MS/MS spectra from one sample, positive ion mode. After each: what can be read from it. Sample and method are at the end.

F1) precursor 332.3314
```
91.0543  40 = C7H7+
240.2688  26 = C16H34N+
332.3315  100 = precursor
```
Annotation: Benzyl-dimethyl-tetradecylammonium, CCCCCCCCCCCCCC[N+](C)(C)Cc1ccccc1 or a close isomer (C23H42N, [M]+). Likely class: Benzene and substituted derivatives. Estimated probability 0.95. Observed at 607 s.
Candidates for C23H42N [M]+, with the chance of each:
  Benzyl-dimethyl-tetradecylammonium, CCCCCCCCCCCCCC[N+](C)(C)Cc1ccccc1 (95%)
  not listed (5%)

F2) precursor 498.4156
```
91.0543  7 = C7H7+
93.0700  7 = C7H9+
105.0700  8 = C8H9+
109.0650  6 = C7H9O+
119.0856  10 = C9H11+
121.1013  6
123.0805  8
131.0857  9
133.1013  51
147.0807  7 = C10H11O+
147.1169  38 = C11H15+
149.0961  7 = C10H13O+
151.0757  13 = C9H11O2+
151.1119  61 = C10H15O+
161.0963  9 = C11H13O+
165.0549  11 = C9H9O3+
169.0862  13 = C9H13O3+
175.1120  14 = C12H15O+
179.1069  11 = C11H15O2+
189.0912  7 = C12H13O2+
193.1225  32 = C12H17O2+
207.1019  38 = C12H15O3+
207.1379  28 = C13H19O2+
211.1328  9 = C12H19O3+
221.1174  22 = C13H17O3+
225.1488  100 = C13H21O3+
239.1280  42 = C13H19O4+
274.2740  8 = C16H36NO2+
```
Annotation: The ion is best explained as C29H56NO5+. Observed at 607 s.

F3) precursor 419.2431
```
79.0545  19 = C6H7+
81.0701  22 = C6H9+
91.0544  20 = C7H7+
93.0700  29 = C7H9+
95.0856  24 = C7H11+
105.0700  24 = C8H9+
107.0856  48 = C8H11+
109.0649  23 = C7H9O+
109.1012  26 = C8H13+
119.0857  25 = C9H11+
121.0649  49 = C8H9O+
121.1013  42
123.0805  55
123.1169  18 = C9H15+
131.0857  70
133.1013  27
135.0805  58 = C9H11O+
137.0963  18 = C9H13O+
145.1014  36 = C11H13+
149.0964  65 = C10H13O+
151.1120  26 = C10H15O+
163.0756  19 = C10H11O2+
163.1121  34 = C11H15O+
167.1066  19 = C10H15O2+
191.1070  41 = C12H15O2+
195.1017  100 = C11H15O3+
209.1173  63 = C12H17O3+
419.2372  36
```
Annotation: The ion is C24H35O6+. Estimated probability 0.99. Observed at 607 s.

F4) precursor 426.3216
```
81.0701  29 = C6H9+
91.0544  30 = C7H7+
93.0700  36 = C7H9+
95.0856  38 = C7H11+
97.0650  32 = C6H9O+
99.0442  100 = C5H7O2+
101.0599  38 = C5H9O2+
107.0857  37 = C8H11+
109.0649  30 = C7H9O+
109.1013  51 = C8H13+
117.0699  24 = C9H9+
119.0856  35 = C9H11+
121.1013  49
123.0805  64
125.0962  26 = C8H13O+
131.0705  96 = C6H11O3+
131.0853  36
133.1013  45
137.0963  32 = C9H13O+
139.0755  73 = C8H11O2+
145.1014  27 = C11H13+
147.1169  29 = C11H15+
149.0963  27 = C10H13O+
151.1120  56 = C10H15O+
159.1170  25 = C12H15+
167.1070  23 = C10H15O2+
187.1483  29 = C14H19+
193.1225  28 = C12H17O2+
```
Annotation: C24H44NO5+; most likely C24H40O5 as [M+NH4]+. No structure assigned. Estimated probability 0.97. Observed at 608 s.

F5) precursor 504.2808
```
83.0494  50 = C5H7O+
85.0286  29 = C4H5O2+
89.0599  9 = C4H9O2+
91.0543  7 = C7H7+
93.0700  8 = C7H9+
99.0442  11 = C5H7O2+
105.0700  9 = C8H9+
109.0649  9 = C7H9O+
111.0442  66 = C6H7O2+
117.0548  9 = C5H9O3+
129.0547  45 = C6H9O3+
131.0856  10
133.1013  53
143.0704  51 = C7H11O3+
147.1170  48 = C11H15+
149.0964  8 = C10H13O+
151.1120  73 = C10H15O+
161.0811  18 = C7H13O4+
169.0862  17 = C9H13O3+
171.0654  22 = C8H11O4+
175.1118  18 = C12H15O+
185.0813  10 = C9H13O4+
193.1224  16 = C12H17O2+
203.0915  61 = C9H15O5+
207.1381  39 = C13H19O2+
217.1239  7
225.1487  100 = C13H21O3+
248.1134  10 = C10H18NO6+
```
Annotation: C24H42NO10+; most likely C24H38O10 as [M+NH4]+. No structure assigned. Estimated probability 0.99. Observed at 608 s.

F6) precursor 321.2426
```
81.0701  13 = C6H9+
83.0858  9 = C6H11+
93.0700  19 = C7H9+
95.0856  21 = C7H11+
105.0699  9 = C8H9+
107.0856  34 = C8H11+
109.1013  48 = C8H13+
119.0856  10 = C9H11+
121.1013  27
123.0806  8
123.1169  42 = C9H15+
133.1013  9
135.1169  17 = C10H15+
145.1013  7 = C11H13+
147.1169  15 = C11H15+
149.1327  100 = C11H17+
151.1120  9 = C10H15O+
159.1171  11 = C12H15+
161.1327  8 = C12H17+
187.1484  6 = C14H19+
201.1638  7 = C15H21+
205.1225  8 = C13H17O2+
219.1382  68 = C14H19O2+
257.2265  16 = C19H29+
275.2371  9 = C19H31O+
285.2215  25 = C20H29O+
303.2319  68 = C20H31O2+
321.2424  12 = precursor
```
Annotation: C20H33O3+; most likely C20H32O3 as [M+H]+. No structure assigned. Likely class: Prenol lipids. Estimated probability 0.84. Observed at 608 s.

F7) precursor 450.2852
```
93.0700  4
105.0700  4
107.0856  4 = C8H11+
121.0649  4 = C8H9O+
121.1013  7
131.0856  100
145.1013  40 = C11H13+
149.0963  25 = C10H13O+
163.1119  17 = C11H15O+
167.0705  3
173.0963  4
179.1069  3
191.1068  18 = C12H15O2+
205.1225  30 = C13H17O2+
223.1331  81 = C13H19O3+
```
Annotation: The ion is C25H40NO6+. Estimated probability 1.00. Observed at 609 s.

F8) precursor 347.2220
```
93.0700  31 = C7H9+
107.0856  28 = C8H11+
109.0650  64 = C7H9O+
109.1013  45 = C8H13+
119.0857  31 = C9H11+
121.1012  29
123.0806  34
131.0857  37
133.1013  27
135.0805  35 = C9H11O+
145.1014  31 = C11H13+
149.0963  35 = C10H13O+
157.1014  33 = C12H13+
163.1120  41 = C11H15O+
171.1169  41 = C13H15+
173.1327  35 = C13H17+
187.1119  30 = C13H15O+
197.1327  47 = C15H17+
199.1120  42 = C14H15O+
203.1433  33 = C14H19O+
204.1511  52 = C14H20O+•
205.1225  26 = C13H17O2+
211.1486  24 = C16H19+
213.1639  32 = C16H21+
231.1384  30 = C15H19O2+
255.1746  58 = C18H23O+
287.2007  100 = C19H27O2+
347.2214  40 = precursor
```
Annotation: C21H31O4+; most likely C21H30O4 as [M+H]+. No structure assigned. Estimated probability 0.87. Observed at 609 s.

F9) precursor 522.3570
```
81.0701  3
86.0966  18 = C5H12N+
93.0700  4
95.0856  4 = C7H11+
97.0650  3
104.1071  84 = C5H14NO+
105.0699  4
107.0858  3
109.0647  3
109.1012  3
119.0856  3
121.1014  4
123.0804  7
124.9999  7 = C2H6O4P+
131.0856  4
133.1013  5
139.0755  3
149.0962  3
151.1118  4 = C10H15O+
184.0736  100 = C5H15NO4P+
504.3459  9 = C26H51NO6P+
522.3566  23 = precursor
```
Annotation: LPC 18:1, C26H52NO7P, [M+H]+; lysophosphatidylcholine by its class-specific fragments. Observed at 609 s.

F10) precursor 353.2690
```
81.0701  21 = C6H9+
83.0858  24 = C6H11+
85.0650  15 = C5H9O+
93.0700  12 = C7H9+
95.0856  42 = C7H11+
97.0649  13 = C6H9O+
99.0805  12 = C6H11O+
107.0857  40 = C8H11+
109.1013  100 = C8H13+
119.0857  20 = C9H11+
121.1013  42
123.0805  37
123.1169  47 = C9H15+
125.0963  43 = C8H13O+
133.1013  17
135.1170  24 = C10H15+
137.0963  15 = C9H13O+
143.1068  14 = C8H15O2+
147.1170  13 = C11H15+
149.1327  36 = C11H17+
151.1122  16 = C10H15O+
151.1481  12 = C11H19+
161.1327  11 = C12H17+
191.1796  16 = C14H23+
275.2374  16 = C19H31O+
303.2319  33 = C20H31O2+
317.2476  15 = C21H33O2+
335.2584  22 = C21H35O3+
```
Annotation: C21H37O4+; most likely C21H36O4 as [M+H]+. No structure assigned. Estimated probability 0.74. Observed at 611 s.

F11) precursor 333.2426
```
79.0545  26 = C6H7+
81.0701  45 = C6H9+
91.0543  58 = C7H7+
93.0700  34 = C7H9+
95.0856  40 = C7H11+
97.0649  27 = C6H9O+
101.0598  100 = C5H9O2+
104.9681  31
105.0700  46 = C8H9+
107.0856  34 = C8H11+
109.1012  42 = C8H13+
117.0699  41 = C9H9+
119.0856  64 = C9H11+
121.1012  36
123.0805  48
129.0548  76 = C6H9O3+
131.0856  48
133.1012  44
139.0755  41 = C8H11O2+
145.1013  26 = C11H13+
147.1171  30 = C11H15+
157.1013  26 = C12H13+
171.1169  29 = C13H15+
189.1639  98 = C14H21+
265.1959  40 = C20H25+
283.2055  38 = C20H27O+
301.2159  57 = C20H29O2+
315.2317  29 = C21H31O2+
```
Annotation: The ion is C21H33O3+. Estimated probability 1.00. Observed at 612 s.

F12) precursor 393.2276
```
81.0701  17 = C6H9+
93.0699  10 = C7H9+
95.0857  20 = C7H11+
97.0649  16 = C6H9O+
101.0598  24 = C5H9O2+
105.0701  11 = C8H9+
107.0856  19 = C8H11+
109.0650  10 = C7H9O+
109.1013  29 = C8H13+
119.0855  15 = C9H11+
121.1012  25
123.0805  100
123.1170  14 = C9H15+
125.0962  12 = C8H13O+
133.0650  11 = C9H9O+
133.1013  23
137.0963  29 = C9H13O+
139.0755  36 = C8H11O2+
147.1171  13 = C11H15+
151.1121  13 = C10H15O+
159.1172  15 = C12H15+
175.1119  10 = C12H15O+
177.1278  12 = C12H17O+
179.1069  17 = C11H15O2+
193.1224  14 = C12H17O2+
197.1174  10 = C11H17O3+
219.1383  9 = C14H19O2+
329.1747  14 = C20H25O4+
```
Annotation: Ion formula probably C22H33O6+. Estimated probability 0.87. Observed at 612 s.

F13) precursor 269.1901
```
79.0546  21 = C6H7+
81.0702  24 = C6H9+
91.0543  21 = C7H7+
93.0700  26 = C7H9+
95.0856  25 = C7H11+
105.0700  22 = C8H9+
107.0857  21 = C8H11+
109.1014  29 = C8H13+
117.0700  32 = C9H9+
119.0857  23 = C9H11+
121.1013  23
123.0805  22
123.1168  15 = C9H15+
129.0701  20 = C10H9+
131.0856  29
133.1012  18
145.1012  19 = C11H13+
147.1167  16 = C11H15+
149.0965  15 = C10H13O+
159.1168  18 = C12H15+
169.1015  19 = C13H13+
171.1174  17 = C13H15+
181.1015  14 = C14H13+
195.1171  14 = C15H15+
209.1330  18 = C16H17+
211.1486  30 = C16H19+
251.1806  31 = C19H23+
269.1909  100 = precursor
```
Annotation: The ion is C19H25O+. Estimated probability 1.00. Observed at 612 s.
Candidates, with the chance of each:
  CC12CCC(O)CC1=CCC1=C2CCC2(C)C(=O)CCC12 as [M+H-H2O]+ (14%)
  CC12CCC3C(C=CC4=CC=CCC43C)C1CCC2=O as [M+H]+ (13%)
  not listed (73%)

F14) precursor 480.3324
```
93.0700  27 = C7H9+
95.0858  26 = C7H11+
97.0649  28 = C6H9O+
105.0700  27 = C8H9+
107.0856  38 = C8H11+
109.0649  59 = C7H9O+
109.1013  43 = C8H13+
119.0857  35 = C9H11+
121.1012  32
123.0805  76
131.0856  40
133.1013  100
135.0805  36 = C9H11O+
139.0755  42 = C8H11O2+
147.0805  33 = C10H11O+
147.1169  82 = C11H15+
149.0965  32 = C10H13O+
151.1120  99 = C10H15O+
161.0962  39 = C11H13O+
175.1120  58 = C12H15O+
191.1067  36 = C12H15O2+
193.1225  60 = C12H17O2+
207.1382  78 = C13H19O2+
221.1174  85 = C13H17O3+
225.1485  66 = C13H21O3+
403.2108  32
413.2314  39
431.2451  59
```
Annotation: The ion is C27H46NO6+. Estimated probability 0.93. Observed at 613 s.

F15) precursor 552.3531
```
81.0702  36 = C6H9+
93.0699  52 = C7H9+
95.0857  49 = C7H11+
97.0649  64 = C6H9O+
99.0441  100 = C5H7O2+
101.0599  41 = C5H9O2+
105.0701  38 = C8H9+
107.0857  38 = C8H11+
109.0649  38 = C7H9O+
109.1013  67 = C8H13+
111.0806  61 = C7H11O+
113.0600  37 = C6H9O2+
119.0858  46 = C9H11+
121.1013  48
123.0806  89
129.0549  38 = C6H9O3+
131.0705  98 = C6H11O3+
131.0855  45
133.1013  62
137.0960  32 = C9H13O+
139.0755  60 = C8H11O2+
145.1013  39 = C11H13+
149.0964  47 = C10H13O+
151.1118  69 = C10H15O+
153.0914  40 = C9H13O2+
167.0707  91 = C9H11O3+
185.0807  35 = C9H13O4+
193.1227  33 = C12H17O2+
```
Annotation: The ion is C30H50NO8+. Estimated probability 0.99. Observed at 615 s.

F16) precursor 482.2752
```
93.0700  7 = C7H9+
105.0700  7 = C8H9+
107.0856  9 = C8H11+
109.0649  5 = C7H9O+
109.1013  5 = C8H13+
119.0857  16 = C9H11+
121.0649  6 = C8H9O+
121.1013  11
123.0806  10
131.0856  40
133.1013  6
135.0805  6 = C9H11O+
135.1169  6 = C10H15+
139.0755  10 = C8H11O2+
145.1013  27 = C11H13+
147.0804  6 = C10H11O+
147.1170  7 = C11H15+
149.0963  70 = C10H13O+
151.0755  7 = C9H11O2+
163.1119  27 = C11H15O+
167.1069  49 = C10H15O2+
181.0861  16 = C10H13O3+
191.1068  35 = C12H15O2+
205.1225  22 = C13H17O2+
207.1017  10 = C12H15O3+
209.1171  7 = C12H17O3+
223.1331  100 = C13H19O3+
241.1436  29 = C13H21O4+
```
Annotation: C25H40NO8+; most likely C25H36O8 as [M+NH4]+. No structure assigned. Estimated probability 0.98. Observed at 615 s.

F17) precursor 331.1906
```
121.1012  5
149.0599  40 = C9H9O2+
149.0961  4 = C10H13O+
151.0754  4
173.0963  3
177.0911  9 = C11H13O2+
191.1067  14 = C12H15O2+
229.1588  4 = C16H21O+
271.1694  100 = C18H23O2+
331.1903  5 = precursor
```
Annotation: C20H27O4+; most likely C20H26O4 as [M+H]+. No structure assigned. Estimated probability 0.84. Observed at 616 s.

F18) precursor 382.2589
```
81.0701  5 = C6H9+
93.0700  3
95.0856  100 = C7H11+
123.0805  19
133.1013  11
139.0754  4
141.0911  24 = C8H13O2+
147.1170  4 = C11H15+
151.1119  18 = C10H15O+
155.1068  54 = C9H15O2+
175.1119  6 = C12H15O+
193.1225  14 = C12H17O2+
211.1331  10 = C12H19O3+
365.2325  8 = C21H33O5+
```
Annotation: The ion is C21H36NO5+. Likely class: Fatty Acyls. Estimated probability 1.00. Observed at 617 s.

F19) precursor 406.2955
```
79.0545  48 = C6H7+
91.0543  46 = C7H7+
93.0700  39 = C7H9+
105.0700  95 = C8H9+
107.0856  37 = C8H11+
117.0699  42 = C9H9+
119.0857  30 = C9H11+
129.0699  39 = C10H9+
131.0856  100
133.0649  31 = C9H9O+
133.1013  32
143.0857  49 = C11H11+
145.1013  64 = C11H13+
147.1169  31 = C11H15+
151.0755  66 = C9H11O2+
155.0857  26 = C12H11+
157.1014  34 = C12H13+
159.1171  39 = C12H15+
169.1012  37 = C13H13+
171.1169  40 = C13H15+
177.0912  41 = C11H13O2+
181.1013  42 = C14H13+
183.1170  30 = C14H15+
195.1170  32 = C15H15+
197.1326  26 = C15H17+
209.1329  36 = C16H17+
251.1798  97
297.1851  55
```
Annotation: C24H40NO4+; most likely C24H36O4 as [M+NH4]+. No structure assigned. Estimated probability 0.84. Observed at 618 s.

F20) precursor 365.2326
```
81.0701  12 = C6H9+
93.0700  6 = C7H9+
95.0856  100 = C7H11+
105.0701  3
107.0857  3
109.0649  3
109.1013  6 = C8H13+
121.1013  4
123.0805  24
133.1013  14
141.0911  44 = C8H13O2+
147.1169  5 = C11H15+
151.1120  31 = C10H15O+
155.1068  27 = C9H15O2+
175.1119  5 = C12H15O+
193.1225  18 = C12H17O2+
211.1329  7 = C12H19O3+
```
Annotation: Ion formula probably C21H33O5+. Estimated probability 0.74. Observed at 618 s.

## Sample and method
Sample origin: Pseudo-nitzschia cuspidata
Mass spectrometer: Q Exactive
Treatment: jasmonic acid
Method: Q Exactive
Project: 220420 PcuspJA EnvMetabOrbi
